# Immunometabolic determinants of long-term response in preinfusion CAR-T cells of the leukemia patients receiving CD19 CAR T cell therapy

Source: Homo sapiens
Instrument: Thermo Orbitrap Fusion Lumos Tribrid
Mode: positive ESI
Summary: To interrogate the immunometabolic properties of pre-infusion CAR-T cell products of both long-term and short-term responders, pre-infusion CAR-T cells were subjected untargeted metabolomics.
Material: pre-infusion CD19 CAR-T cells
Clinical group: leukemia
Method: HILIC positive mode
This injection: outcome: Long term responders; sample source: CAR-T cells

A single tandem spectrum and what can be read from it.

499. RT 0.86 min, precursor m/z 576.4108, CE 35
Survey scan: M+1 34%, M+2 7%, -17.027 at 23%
83.049 <1409> [C5H7O+] 101.060 <5688> [C5H9O2+] 102.063 <1145> 111.044 <10000> [C6H7O2+] 112.047 <2374> 129.055 <8516> [C6H9O3+] 130.058 <1650> 147.066 <2708> [C6H11O4+] 148.069 <659> 183.102 <946> [C10H15O3+] 201.112 <2542> [C10H17O4+] 202.116 <1136> 215.128 <4241> [C11H19O4+] 216.131 <2764> 255.196 <1367> [C15H27O3+] 256.199 <1108> 287.186 <1362> [C15H27O5+] 288.189 <1300> 327.254 <2113> [C19H35O4+] 328.257 <3130> 341.269 <4387> [C20H37O4+] 342.273 <8066> 415.233 <2563> 416.237 <5835> 474.315 <657> 488.331 <1720> 542.378 <5581> 560.388 <1099>
Call: Likely formula C30H54O9 ([M+NH4]+, ion C30H58NO9+).
